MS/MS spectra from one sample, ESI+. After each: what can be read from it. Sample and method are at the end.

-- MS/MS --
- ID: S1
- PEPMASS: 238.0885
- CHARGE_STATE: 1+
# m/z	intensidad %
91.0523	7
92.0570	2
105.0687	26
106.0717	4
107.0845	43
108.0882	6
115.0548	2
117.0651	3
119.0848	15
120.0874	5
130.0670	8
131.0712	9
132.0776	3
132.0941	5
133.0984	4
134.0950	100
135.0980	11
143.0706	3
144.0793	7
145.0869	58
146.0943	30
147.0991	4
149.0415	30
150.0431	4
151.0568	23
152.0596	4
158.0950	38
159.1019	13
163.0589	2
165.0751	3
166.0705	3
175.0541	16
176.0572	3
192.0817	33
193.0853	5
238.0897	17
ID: Likely formula C12H15NO2S ([M+H]+, ion C12H16NO2S+). Class: Carboxylic acids and derivatives. tR 4.1 min.
Structure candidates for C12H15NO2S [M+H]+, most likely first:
2-(3,4-dimethylphenyl)-1,3-thiazolidine-4-carboxylic acid, Cc1ccc(C2NC(C(=O)O)CS2)cc1C 0.16
2-(3,5-dimethylphenyl)-1,3-thiazolidine-4-carboxylic acid, Cc1cc(C)cc(C2NC(C(=O)O)CS2)c1 0.16
other 0.68
Peak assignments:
m/z 91.0523 C7H7+
m/z 105.0687 C8H9+
m/z 107.0845 C8H11+
m/z 119.0848 C9H11+
m/z 130.0670 C6H12NS+
m/z 134.0950 C9H12N+
m/z 144.0793 C10H10N+ (loss of C2H6O2S)
m/z 146.0943 C10H12N+ (loss of C2H4O2S)
m/z 149.0415 C9H9S+ (loss of C3H7NO2)
m/z 151.0568 C9H11S+ (loss of C3H5NO2)
m/z 158.0950 C11H12N+ (loss of CH4O2S)
m/z 192.0817 C11H14NS+ (loss of CH2O2)
m/z 238.0897 C12H16NO2S+ precursor

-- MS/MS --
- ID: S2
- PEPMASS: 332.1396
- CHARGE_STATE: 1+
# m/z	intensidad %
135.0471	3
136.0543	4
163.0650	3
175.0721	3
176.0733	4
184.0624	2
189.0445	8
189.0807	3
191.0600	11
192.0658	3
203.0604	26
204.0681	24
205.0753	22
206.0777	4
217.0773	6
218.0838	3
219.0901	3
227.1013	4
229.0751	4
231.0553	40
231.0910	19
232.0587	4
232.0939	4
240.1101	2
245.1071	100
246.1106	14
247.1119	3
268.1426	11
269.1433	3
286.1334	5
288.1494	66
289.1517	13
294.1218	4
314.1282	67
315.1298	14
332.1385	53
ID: Composition C17H19FN3O3+; not identified further. Class: Quinolines and derivatives. tR 3.2 min.
Peak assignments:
m/z 136.0543 C8H7FN+
m/z 189.0445 C10H6FN2O+
m/z 191.0600 C10H8FN2O+
m/z 217.0773 C12H10FN2O+
m/z 231.0553 C12H8FN2O2+
m/z 286.1334 C16H17FN3O+ (loss of CH2O2)
m/z 288.1494 C16H19FN3O+ (loss of CO2)
m/z 314.1282 C17H17FN3O2+ (loss of H2O)
m/z 332.1385 C17H19FN3O3+ precursor

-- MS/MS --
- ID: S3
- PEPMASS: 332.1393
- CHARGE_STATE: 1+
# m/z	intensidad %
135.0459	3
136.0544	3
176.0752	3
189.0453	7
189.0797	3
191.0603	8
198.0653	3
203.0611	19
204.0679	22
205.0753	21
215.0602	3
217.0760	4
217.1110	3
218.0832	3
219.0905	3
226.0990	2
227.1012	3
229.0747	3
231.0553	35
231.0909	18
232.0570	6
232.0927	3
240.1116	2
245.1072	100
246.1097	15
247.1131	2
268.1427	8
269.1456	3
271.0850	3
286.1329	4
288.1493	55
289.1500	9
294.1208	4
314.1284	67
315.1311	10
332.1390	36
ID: Likely formula C17H18FN3O3 ([M+H]+, ion C17H19FN3O3+). Class: Quinolines and derivatives. tR 3.2 min.
Peak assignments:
m/z 189.0453 C10H6FN2O+
m/z 191.0603 C10H8FN2O+
m/z 231.0553 C12H8FN2O2+
m/z 288.1493 C16H19FN3O+ (loss of CO2)
m/z 314.1284 C17H17FN3O2+ (loss of H2O)
m/z 332.1390 C17H19FN3O3+ precursor

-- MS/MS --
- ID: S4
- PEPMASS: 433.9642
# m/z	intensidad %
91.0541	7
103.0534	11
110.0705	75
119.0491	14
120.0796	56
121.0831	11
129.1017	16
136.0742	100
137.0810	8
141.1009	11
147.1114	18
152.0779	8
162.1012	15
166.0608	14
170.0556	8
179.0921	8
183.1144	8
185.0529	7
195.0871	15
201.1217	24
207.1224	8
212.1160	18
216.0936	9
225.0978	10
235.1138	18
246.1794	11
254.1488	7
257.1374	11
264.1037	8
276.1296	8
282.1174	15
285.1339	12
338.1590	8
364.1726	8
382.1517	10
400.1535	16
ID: No confident match or formula. tR 4.1 min.

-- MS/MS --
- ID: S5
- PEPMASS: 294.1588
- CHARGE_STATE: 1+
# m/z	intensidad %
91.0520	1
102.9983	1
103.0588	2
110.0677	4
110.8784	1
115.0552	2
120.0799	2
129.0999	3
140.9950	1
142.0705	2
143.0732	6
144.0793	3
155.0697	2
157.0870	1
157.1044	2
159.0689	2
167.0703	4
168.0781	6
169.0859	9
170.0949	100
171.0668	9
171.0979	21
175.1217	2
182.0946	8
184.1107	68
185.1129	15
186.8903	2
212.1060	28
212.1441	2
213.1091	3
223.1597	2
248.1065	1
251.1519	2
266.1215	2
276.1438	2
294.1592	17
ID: C18H19N3O, seen as [M+H]+. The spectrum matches ondansetron, Cc1nccn1CC1CCc2c(c3ccccc3n2C)C1=O (MSI level 2). (Organoheterocyclic compounds > Indoles and derivatives). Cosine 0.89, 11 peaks. tR 4.0 min.
Peak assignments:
m/z 168.0781 C12H10N+
m/z 170.0949 C12H12N+
m/z 182.0946 C13H12N+
m/z 184.1107 C13H14N+
m/z 212.1060 C14H14NO+ from *CC1CCc2c(c3ccccc3n2C)C1=O
m/z 294.1592 C18H20N3O+ precursor

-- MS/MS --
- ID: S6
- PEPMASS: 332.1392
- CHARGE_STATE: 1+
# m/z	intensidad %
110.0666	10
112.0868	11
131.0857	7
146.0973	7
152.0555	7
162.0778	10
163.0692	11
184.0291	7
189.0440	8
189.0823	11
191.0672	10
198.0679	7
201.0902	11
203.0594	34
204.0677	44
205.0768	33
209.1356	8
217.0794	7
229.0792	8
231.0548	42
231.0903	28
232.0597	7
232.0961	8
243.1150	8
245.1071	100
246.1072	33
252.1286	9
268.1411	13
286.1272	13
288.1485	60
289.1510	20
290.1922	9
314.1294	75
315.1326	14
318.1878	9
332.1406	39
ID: Likely formula C17H18FN3O3 ([M+H]+, ion C17H19FN3O3+). Class: Quinolines and derivatives. tR 3.8 min.
Peak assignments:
m/z 112.0868 C5H10N3+
m/z 146.0973 C7H13FNO+
m/z 189.0440 C10H6FN2O+
m/z 189.0823 C11H10FN2+
m/z 231.0548 C12H8FN2O2+
m/z 243.1150 C16H16FO+ (loss of CH3N3O2)
m/z 288.1485 C16H19FN3O+ (loss of CO2)
m/z 314.1294 C17H17FN3O2+ (loss of H2O)
m/z 332.1406 C17H19FN3O3+ precursor

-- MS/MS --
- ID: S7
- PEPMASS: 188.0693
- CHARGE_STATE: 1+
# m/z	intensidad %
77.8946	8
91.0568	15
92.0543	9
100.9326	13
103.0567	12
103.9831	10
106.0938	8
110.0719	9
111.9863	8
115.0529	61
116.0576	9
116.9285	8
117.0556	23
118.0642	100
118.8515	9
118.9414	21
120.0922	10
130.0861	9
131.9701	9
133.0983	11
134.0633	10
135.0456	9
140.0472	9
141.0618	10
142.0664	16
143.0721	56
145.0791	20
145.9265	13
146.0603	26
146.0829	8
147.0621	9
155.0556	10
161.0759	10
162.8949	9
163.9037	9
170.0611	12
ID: Composition C11H10NO2+; not identified further. tR 0.6 min.
Peak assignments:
m/z 115.0529 C9H7+ (loss of C2H3NO2)
m/z 118.0642 C8H8N+ (loss of C3H2O2)
m/z 140.0472 C10H6N+ (loss of CH4O2)
m/z 146.0603 C9H8NO+ (loss of C2H2O)

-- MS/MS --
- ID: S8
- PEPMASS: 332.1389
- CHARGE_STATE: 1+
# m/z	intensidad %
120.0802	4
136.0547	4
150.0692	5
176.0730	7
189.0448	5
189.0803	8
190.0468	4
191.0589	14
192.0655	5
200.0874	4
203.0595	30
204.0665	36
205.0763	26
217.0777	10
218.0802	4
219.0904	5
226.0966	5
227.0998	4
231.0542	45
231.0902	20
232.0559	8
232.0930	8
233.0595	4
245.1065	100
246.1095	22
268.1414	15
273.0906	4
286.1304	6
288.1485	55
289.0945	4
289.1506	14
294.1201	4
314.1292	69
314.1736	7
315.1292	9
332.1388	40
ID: Composition C17H19FN3O3+; not identified further. Class: Quinolines and derivatives. tR 3.1 min.
Peak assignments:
m/z 136.0547 C8H7FN+
m/z 150.0692 C9H9FN+
m/z 189.0448 C10H6FN2O+
m/z 189.0803 C11H10FN2+
m/z 190.0468 C10H8NO3+
m/z 191.0589 C10H8FN2O+
m/z 192.0655 C10H10NO3+
m/z 200.0874 C13H11FN+
m/z 217.0777 C12H10FN2O+
m/z 231.0542 C12H8FN2O2+
m/z 273.0906 C16H14FO3+ (loss of CH5N3)
m/z 286.1304 C16H17FN3O+ (loss of CH2O2)
m/z 288.1485 C16H19FN3O+ (loss of CO2)
m/z 314.1292 C17H17FN3O2+ (loss of H2O)
m/z 332.1388 C17H19FN3O3+ precursor

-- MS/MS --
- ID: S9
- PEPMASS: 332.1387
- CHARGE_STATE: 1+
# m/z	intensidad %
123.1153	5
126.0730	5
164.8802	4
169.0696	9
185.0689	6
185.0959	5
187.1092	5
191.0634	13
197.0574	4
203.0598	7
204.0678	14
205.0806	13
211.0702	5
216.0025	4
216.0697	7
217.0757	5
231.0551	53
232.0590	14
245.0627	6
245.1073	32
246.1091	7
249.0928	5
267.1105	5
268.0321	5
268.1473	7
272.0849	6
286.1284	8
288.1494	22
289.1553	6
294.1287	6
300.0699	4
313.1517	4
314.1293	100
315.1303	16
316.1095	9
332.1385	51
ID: Likely formula C17H18FN3O3 ([M+H]+, ion C17H19FN3O3+). Class: Quinolines and derivatives. tR 4.3 min.
Peak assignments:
m/z 123.1153 C9H15+
m/z 231.0551 C12H8FN2O2+
m/z 288.1494 C16H19FN3O+ (loss of CO2)
m/z 314.1293 C17H17FN3O2+ (loss of H2O)
m/z 316.1095 C16H15FN3O3+ (loss of CH4)
m/z 332.1385 C17H19FN3O3+ precursor

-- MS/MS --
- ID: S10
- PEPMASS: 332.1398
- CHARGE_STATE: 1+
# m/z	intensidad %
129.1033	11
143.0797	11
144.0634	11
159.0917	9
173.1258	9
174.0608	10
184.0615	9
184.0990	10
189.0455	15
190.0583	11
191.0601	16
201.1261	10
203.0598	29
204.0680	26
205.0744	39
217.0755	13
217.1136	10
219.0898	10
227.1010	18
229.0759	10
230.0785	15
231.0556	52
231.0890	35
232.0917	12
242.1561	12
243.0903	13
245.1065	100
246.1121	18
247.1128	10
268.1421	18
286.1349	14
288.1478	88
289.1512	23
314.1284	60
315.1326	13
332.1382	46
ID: Likely formula C17H18FN3O3 ([M+H]+, ion C17H19FN3O3+). Class: Quinolines and derivatives. tR 3.0 min.
Peak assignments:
m/z 143.0797 C6H11N2O2+
m/z 144.0634 C6H10NO3+
m/z 189.0455 C10H6FN2O+
m/z 190.0583 C9H8N3O2+
m/z 191.0601 C10H8FN2O+
m/z 217.1136 C13H14FN2+
m/z 230.0785 C13H12NO3+
m/z 231.0556 C12H8FN2O2+
m/z 286.1349 C16H17FN3O+ (loss of CH2O2)
m/z 288.1478 C16H19FN3O+ (loss of CO2)
m/z 314.1284 C17H17FN3O2+ (loss of H2O)
m/z 332.1382 C17H19FN3O3+ precursor

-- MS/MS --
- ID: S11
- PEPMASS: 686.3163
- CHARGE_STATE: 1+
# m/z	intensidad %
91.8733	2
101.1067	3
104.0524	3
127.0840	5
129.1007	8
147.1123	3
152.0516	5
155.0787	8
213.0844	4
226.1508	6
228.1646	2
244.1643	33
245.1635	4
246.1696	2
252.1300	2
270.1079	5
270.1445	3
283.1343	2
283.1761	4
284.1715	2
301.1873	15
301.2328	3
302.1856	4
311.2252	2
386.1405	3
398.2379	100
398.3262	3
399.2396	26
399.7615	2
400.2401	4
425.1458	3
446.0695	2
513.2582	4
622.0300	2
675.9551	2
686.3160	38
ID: Likely formula C29H47N7O10S ([M+H]+, ion C29H48N7O10S+). Class: Polypeptides. tR 2.3 min.
Structure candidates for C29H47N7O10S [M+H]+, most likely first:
CSCCC(NC(C)=O)C(=O)NC(CC(=O)O)C(=O)N1CCCC1C(=O)NCC(=O)N1CCCC1C(=O)NC(CCCCN)C(=O)O (in silico) 0.21
other 0.79
Peak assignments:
m/z 152.0516 C8H10NS+
m/z 226.1508 C6H20N5O4+
m/z 244.1643 C11H22N3O3+
m/z 686.3160 C29H48N7O10S+ precursor

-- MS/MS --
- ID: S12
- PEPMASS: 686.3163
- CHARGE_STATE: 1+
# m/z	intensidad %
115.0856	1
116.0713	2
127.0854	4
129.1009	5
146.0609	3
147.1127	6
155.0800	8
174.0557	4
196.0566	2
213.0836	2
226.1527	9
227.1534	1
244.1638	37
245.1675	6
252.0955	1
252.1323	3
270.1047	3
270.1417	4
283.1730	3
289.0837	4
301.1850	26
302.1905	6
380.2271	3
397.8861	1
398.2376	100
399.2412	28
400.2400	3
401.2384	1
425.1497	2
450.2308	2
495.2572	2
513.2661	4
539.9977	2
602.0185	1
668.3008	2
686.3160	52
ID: Likely formula C29H47N7O10S ([M+H]+, ion C29H48N7O10S+). Class: Polypeptides. tR 2.4 min.
Structure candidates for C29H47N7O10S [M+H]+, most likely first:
CSCCC(NC(C)=O)C(=O)NC(CC(=O)O)C(=O)N1CCCC1C(=O)NCC(=O)N1CCCC1C(=O)NC(CCCCN)C(=O)O (in silico) 0.21
other 0.79
Peak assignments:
m/z 147.1127 C6H15N2O2+
m/z 155.0800 C7H11N2O2+
m/z 226.1527 C11H20N3O2+
m/z 244.1638 C11H22N3O3+
m/z 301.1850 C13H25N4O4+
m/z 686.3160 C29H48N7O10S+ precursor

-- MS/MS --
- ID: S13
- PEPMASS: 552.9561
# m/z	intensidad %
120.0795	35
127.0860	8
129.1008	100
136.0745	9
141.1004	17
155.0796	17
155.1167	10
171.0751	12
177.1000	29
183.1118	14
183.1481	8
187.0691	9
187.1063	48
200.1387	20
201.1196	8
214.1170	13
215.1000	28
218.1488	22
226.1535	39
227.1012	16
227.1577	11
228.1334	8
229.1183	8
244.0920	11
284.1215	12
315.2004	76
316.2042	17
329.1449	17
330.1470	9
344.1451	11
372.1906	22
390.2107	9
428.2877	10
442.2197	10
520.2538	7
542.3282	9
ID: Unassigned. tR 3.9 min.

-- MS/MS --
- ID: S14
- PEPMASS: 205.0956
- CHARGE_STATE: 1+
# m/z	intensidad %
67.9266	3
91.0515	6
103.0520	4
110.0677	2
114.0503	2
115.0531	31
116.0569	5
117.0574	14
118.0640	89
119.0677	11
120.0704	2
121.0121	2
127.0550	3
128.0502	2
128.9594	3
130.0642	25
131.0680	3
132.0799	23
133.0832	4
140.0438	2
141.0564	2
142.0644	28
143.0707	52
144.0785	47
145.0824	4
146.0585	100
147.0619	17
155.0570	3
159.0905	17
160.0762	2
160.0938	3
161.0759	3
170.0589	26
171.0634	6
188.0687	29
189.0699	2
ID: Putatively Tryptophan (C11H12N2O2, [M+H]+): NC(Cc1c[nH]c2ccccc12)C(=O)O. Belongs to Organoheterocyclic compounds > Indoles and derivatives. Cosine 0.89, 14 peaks. tR 0.6 min.
Peak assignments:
m/z 115.0531 C9H7+ (loss of C2H6N2O2)
m/z 118.0640 C8H8N+ from *c1c[nH]c2ccccc12
m/z 127.0550 C10H7+ (loss of CH6N2O2)
m/z 130.0642 C9H8N+ indolylmethyl (quinolinium)
m/z 132.0799 C9H10N+ from *Cc1c[nH]c2ccccc12
m/z 142.0644 C10H8N+ (loss of CH5NO2)
m/z 144.0785 C10H10N+ (loss of CH3NO2)
m/z 146.0585 C9H8NO+ (loss of C2H5NO)
m/z 159.0905 C10H11N2+ tryptophan immonium
m/z 170.0589 C11H8NO+ (loss of H2O + NH3)
m/z 188.0687 C11H10NO2+ (loss of NH3)

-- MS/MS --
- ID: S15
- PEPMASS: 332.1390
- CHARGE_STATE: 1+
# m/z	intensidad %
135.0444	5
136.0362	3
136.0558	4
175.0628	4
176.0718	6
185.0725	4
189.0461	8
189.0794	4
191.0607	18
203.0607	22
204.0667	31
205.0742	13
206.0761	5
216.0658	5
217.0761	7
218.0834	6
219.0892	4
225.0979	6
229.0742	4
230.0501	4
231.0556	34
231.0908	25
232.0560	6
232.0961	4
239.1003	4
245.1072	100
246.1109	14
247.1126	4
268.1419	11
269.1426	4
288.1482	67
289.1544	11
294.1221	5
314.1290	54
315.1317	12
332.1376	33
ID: Composition C17H19FN3O3+; not identified further. Class: Quinolines and derivatives. tR 3.1 min.
Peak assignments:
m/z 136.0558 C8H7FN+
m/z 176.0718 C7H11FNO3+
m/z 185.0725 C8H10FN2O2+
m/z 189.0461 C10H6FN2O+
m/z 191.0607 C10H8FN2O+
m/z 216.0658 C12H10NO3+
m/z 231.0556 C12H8FN2O2+
m/z 288.1482 C16H19FN3O+ (loss of CO2)
m/z 314.1290 C17H17FN3O2+ (loss of H2O)
m/z 332.1376 C17H19FN3O3+ precursor

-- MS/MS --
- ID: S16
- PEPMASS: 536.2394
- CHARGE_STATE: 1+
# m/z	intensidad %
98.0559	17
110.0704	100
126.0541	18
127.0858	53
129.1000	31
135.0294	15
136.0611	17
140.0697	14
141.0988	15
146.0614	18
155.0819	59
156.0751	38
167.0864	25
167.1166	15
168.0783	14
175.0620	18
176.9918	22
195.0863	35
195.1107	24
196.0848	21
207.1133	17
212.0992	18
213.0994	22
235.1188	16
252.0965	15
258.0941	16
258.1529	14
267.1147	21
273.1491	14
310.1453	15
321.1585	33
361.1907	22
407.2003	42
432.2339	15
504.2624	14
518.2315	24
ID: Best formula C27H30FN7O4 as [M+H]+; not identified further. tR 2.5 min.
Peak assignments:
m/z 127.0858 C6H11N2O+
m/z 146.0614 C6H9FNO2+
m/z 518.2315 C27H29FN7O3+ (loss of H2O)

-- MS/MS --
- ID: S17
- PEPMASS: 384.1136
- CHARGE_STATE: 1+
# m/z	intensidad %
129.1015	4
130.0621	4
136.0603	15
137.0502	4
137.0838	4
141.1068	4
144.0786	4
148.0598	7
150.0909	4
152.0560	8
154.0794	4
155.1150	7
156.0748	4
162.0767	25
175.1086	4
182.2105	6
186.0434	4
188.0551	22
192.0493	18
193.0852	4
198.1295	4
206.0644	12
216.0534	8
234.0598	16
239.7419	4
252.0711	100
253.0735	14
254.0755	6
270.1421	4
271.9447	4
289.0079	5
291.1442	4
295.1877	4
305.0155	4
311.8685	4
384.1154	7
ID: Formula C14H17N5O8, ion [M+H]+. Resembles S-N6-succinyladenosine (C1(O)C(O)C(CO)OC1n1cnc2c(NC(CC(=O)O)C(=O)O)ncnc21) but not peak for peak; possibly an isomer. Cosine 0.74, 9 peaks. tR 0.7 min.
Peak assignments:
m/z 252.0711 C9H10N5O4+
m/z 384.1154 C14H18N5O8+ precursor

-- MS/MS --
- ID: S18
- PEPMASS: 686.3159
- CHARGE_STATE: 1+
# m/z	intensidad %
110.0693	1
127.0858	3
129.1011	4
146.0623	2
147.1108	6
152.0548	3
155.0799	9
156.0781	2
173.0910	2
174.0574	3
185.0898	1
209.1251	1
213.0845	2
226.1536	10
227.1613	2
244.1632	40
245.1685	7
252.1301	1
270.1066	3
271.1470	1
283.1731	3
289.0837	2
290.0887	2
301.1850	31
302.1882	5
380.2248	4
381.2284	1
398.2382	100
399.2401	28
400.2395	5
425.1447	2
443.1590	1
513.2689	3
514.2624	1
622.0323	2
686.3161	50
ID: Likely formula C29H47N7O10S ([M+H]+, ion C29H48N7O10S+). Class: Polypeptides. tR 2.4 min.
Structure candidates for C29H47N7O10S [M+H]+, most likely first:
CSCCC(NC(C)=O)C(=O)NC(CC(=O)O)C(=O)N1CCCC1C(=O)NCC(=O)N1CCCC1C(=O)NC(CCCCN)C(=O)O (in silico) 0.21
other 0.79
Peak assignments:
m/z 147.1108 C6H15N2O2+
m/z 155.0799 C7H11N2O2+
m/z 226.1536 C11H20N3O2+
m/z 244.1632 C11H22N3O3+
m/z 301.1850 C13H25N4O4+
m/z 686.3161 C29H48N7O10S+ precursor

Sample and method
Organism or sample type: Homo sapiens
Acquired on: maXis
Method: aqueous extract, maXis
Material: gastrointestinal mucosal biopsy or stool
Study: Human dataset
